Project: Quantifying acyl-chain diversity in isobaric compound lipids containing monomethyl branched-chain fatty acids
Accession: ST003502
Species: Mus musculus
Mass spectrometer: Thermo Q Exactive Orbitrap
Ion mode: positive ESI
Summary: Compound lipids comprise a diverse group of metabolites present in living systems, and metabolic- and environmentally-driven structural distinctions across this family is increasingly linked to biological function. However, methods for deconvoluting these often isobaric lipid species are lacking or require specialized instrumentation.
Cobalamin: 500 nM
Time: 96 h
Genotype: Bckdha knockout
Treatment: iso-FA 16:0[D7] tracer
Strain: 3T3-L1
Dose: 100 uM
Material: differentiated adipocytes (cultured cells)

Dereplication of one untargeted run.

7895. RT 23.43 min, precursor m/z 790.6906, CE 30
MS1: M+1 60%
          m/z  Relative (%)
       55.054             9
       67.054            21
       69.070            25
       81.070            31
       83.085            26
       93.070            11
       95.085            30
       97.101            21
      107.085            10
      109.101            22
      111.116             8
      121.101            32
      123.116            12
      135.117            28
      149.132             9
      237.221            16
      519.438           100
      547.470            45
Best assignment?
[M+NH4]+ of TG 46:3, C49H88O6 (rule-based lipid annotation).
Peak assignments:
  547.470 C35H63O4+
  519.438 C33H59O4+
  237.221 C16H29O+
  149.132 C11H17+
  135.117 C10H15+
  123.116 C9H15+
  121.101 C9H13+
  111.116 C8H15+
  109.101 C8H13+
  107.085 C8H11+
  97.101 C7H13+
  95.085 C7H11+
  93.070 C7H9+
  83.085 C6H11+
  81.070 C6H9+
  69.070 C5H9+
  67.054 C5H7+
  55.054 C4H7+

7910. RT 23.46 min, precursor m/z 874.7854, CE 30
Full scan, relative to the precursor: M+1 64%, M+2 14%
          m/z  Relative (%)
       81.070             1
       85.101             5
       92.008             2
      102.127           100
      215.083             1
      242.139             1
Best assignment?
Ion formula C55H104NO6+; adduct and structure open. Likely class: Glycerolipids. Confidence 0.91.
Peak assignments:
  85.101 C6H13+

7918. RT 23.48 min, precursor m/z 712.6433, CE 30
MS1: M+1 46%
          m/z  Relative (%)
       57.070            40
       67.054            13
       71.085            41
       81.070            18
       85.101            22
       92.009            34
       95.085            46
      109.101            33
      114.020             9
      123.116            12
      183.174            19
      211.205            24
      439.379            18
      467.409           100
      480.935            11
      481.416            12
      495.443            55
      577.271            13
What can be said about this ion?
Ion C43H86NO6+, likely [M+NH4]+ of C43H82O6; structure open. Likely class: Glycerolipids. Confidence 0.95.
Peak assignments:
  467.409 C29H55O4+
  211.205 C14H27O+
  183.174 C12H23O+
  123.116 C9H15+
  109.101 C8H13+
  95.085 C7H11+
  85.101 C6H13+
  81.070 C6H9+
  71.085 C5H11+
  67.054 C5H7+
  57.070 C4H9+

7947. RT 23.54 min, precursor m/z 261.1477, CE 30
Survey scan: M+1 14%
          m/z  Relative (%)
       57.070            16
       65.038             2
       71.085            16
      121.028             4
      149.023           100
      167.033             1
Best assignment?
Ion formula C16H21O3+; adduct and structure open. Likely class: Benzene and substituted derivatives. Confidence 1.00.
Peak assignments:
  149.023 C8H5O3+
  71.085 C5H11+
  57.070 C4H9+

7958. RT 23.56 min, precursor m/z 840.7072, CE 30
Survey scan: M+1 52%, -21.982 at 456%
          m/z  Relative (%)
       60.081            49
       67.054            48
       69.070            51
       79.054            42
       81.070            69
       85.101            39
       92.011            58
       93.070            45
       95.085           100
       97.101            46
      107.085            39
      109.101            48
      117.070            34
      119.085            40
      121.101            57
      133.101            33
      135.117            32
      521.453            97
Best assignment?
Ion formula C53H94NO6+; adduct and structure open. Likely class: Glycerolipids. Confidence 0.98.
Peak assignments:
  521.453 C33H61O4+
  135.117 C10H15+
  133.101 C10H13+
  121.101 C9H13+
  119.085 C9H11+
  117.070 C9H9+
  109.101 C8H13+
  107.085 C8H11+
  97.101 C7H13+
  95.085 C7H11+
  93.070 C7H9+
  85.101 C6H13+
  81.070 C6H9+
  79.054 C6H7+
  69.070 C5H9+
  67.054 C5H7+

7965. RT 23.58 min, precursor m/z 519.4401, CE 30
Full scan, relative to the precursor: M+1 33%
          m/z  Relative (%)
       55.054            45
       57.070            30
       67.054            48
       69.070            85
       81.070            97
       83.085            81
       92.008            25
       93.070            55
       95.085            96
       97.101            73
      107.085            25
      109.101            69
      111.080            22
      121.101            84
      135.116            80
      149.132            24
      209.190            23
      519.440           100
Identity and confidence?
Ion formula C33H59O4+; adduct and structure open. Likely class: Glycerolipids. Confidence 0.93.
Peak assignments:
  519.440 C33H59O4+ (precursor)
  209.190 C14H25O+
  149.132 C11H17+
  135.116 C10H15+
  121.101 C9H13+
  111.080 C7H11O+
  109.101 C8H13+
  107.085 C8H11+
  97.101 C7H13+
  95.085 C7H11+
  93.070 C7H9+
  83.085 C6H11+
  81.070 C6H9+
  69.070 C5H9+
  67.054 C5H7+
  57.070 C4H9+
  55.054 C4H7+

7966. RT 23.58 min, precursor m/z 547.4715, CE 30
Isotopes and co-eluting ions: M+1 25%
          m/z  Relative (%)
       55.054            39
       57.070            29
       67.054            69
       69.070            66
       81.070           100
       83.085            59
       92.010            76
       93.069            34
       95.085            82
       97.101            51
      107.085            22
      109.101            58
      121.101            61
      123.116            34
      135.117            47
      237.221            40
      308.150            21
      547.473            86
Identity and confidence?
Ion formula C35H63O4+; adduct and structure open. Likely class: Glycerolipids. Confidence 0.97.
Peak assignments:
  547.473 C35H63O4+ (precursor)
  237.221 C16H29O+
  135.117 C10H15+
  123.116 C9H15+
  121.101 C9H13+
  109.101 C8H13+
  107.085 C8H11+
  97.101 C7H13+
  95.085 C7H11+
  93.069 C7H9+
  83.085 C6H11+
  81.070 C6H9+
  69.070 C5H9+
  67.054 C5H7+
  57.070 C4H9+
  55.054 C4H7+

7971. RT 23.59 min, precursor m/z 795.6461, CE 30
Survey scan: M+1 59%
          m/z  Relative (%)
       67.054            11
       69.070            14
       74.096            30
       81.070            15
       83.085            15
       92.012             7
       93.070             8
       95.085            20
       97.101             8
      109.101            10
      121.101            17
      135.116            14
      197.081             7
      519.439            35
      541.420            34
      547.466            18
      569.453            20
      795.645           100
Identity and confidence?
Ion C49H88NaO6+, likely [M+Na]+ of C49H88O6; structure open. Likely class: Glycerolipids. Confidence 0.95.
Peak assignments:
  795.645 C49H88NaO6+ (precursor)
  569.453 C35H62NaO4+
  547.466 C33H64NaO4+
  541.420 C33H58NaO4+
  519.439 C33H59O4+
  197.081 C10H13O4+
  135.116 C10H15+
  121.101 C9H13+
  109.101 C8H13+
  97.101 C7H13+
  95.085 C7H11+
  93.070 C7H9+
  83.085 C6H11+
  81.070 C6H9+
  69.070 C5H9+
  67.054 C5H7+

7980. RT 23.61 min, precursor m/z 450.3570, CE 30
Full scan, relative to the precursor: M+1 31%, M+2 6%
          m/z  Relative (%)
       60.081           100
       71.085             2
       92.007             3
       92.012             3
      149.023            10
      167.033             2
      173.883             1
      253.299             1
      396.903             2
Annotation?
Ion formula C27H48NO4+; adduct and structure open. Confidence 0.97.
Peak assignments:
  149.023 C8H5O3+
  60.081 C3H10N+

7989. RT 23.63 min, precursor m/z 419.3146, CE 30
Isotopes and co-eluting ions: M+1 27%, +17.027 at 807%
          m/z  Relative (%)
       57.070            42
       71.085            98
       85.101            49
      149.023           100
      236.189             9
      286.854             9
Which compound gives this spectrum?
Ion formula C26H43O4+; adduct and structure open. Likely class: Benzene and substituted derivatives. Confidence 1.00.
Peak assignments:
  149.023 C8H5O3+
  85.101 C6H13+
  71.085 C5H11+
  57.070 C4H9+

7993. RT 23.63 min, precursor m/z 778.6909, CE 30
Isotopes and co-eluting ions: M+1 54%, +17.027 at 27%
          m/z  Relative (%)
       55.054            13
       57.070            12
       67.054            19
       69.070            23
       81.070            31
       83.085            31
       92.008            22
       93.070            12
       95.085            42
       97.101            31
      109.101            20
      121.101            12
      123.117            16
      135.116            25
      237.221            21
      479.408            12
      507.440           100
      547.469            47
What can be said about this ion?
[M+NH4]+ of TG 45:2, C48H88O6 (rule-based lipid annotation). Sum composition; the individual chains are not resolved.
Peak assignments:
  547.469 C35H63O4+
  507.440 C32H59O4+
  479.408 C30H55O4+
  237.221 C16H29O+
  135.116 C10H15+
  123.117 C9H15+
  121.101 C9H13+
  109.101 C8H13+
  97.101 C7H13+
  95.085 C7H11+
  93.070 C7H9+
  83.085 C6H11+
  81.070 C6H9+
  69.070 C5H9+
  67.054 C5H7+
  57.070 C4H9+
  55.054 C4H7+

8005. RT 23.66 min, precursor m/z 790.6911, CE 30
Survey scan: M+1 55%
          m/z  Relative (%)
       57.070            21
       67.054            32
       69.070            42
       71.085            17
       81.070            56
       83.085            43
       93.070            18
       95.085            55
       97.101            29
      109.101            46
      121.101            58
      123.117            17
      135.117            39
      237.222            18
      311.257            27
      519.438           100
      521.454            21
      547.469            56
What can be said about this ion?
Level 3: TG 46:3 | C49H88O6 | [M+NH4]+. Only the total of carbons and double bonds is known.
Peak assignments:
  547.469 C35H63O4+
  521.454 C33H61O4+
  519.438 C33H59O4+
  311.257 C19H35O3+
  135.117 C10H15+
  123.117 C9H15+
  121.101 C9H13+
  109.101 C8H13+
  97.101 C7H13+
  95.085 C7H11+
  93.070 C7H9+
  83.085 C6H11+
  81.070 C6H9+
  71.085 C5H11+
  69.070 C5H9+
  67.054 C5H7+
  57.070 C4H9+
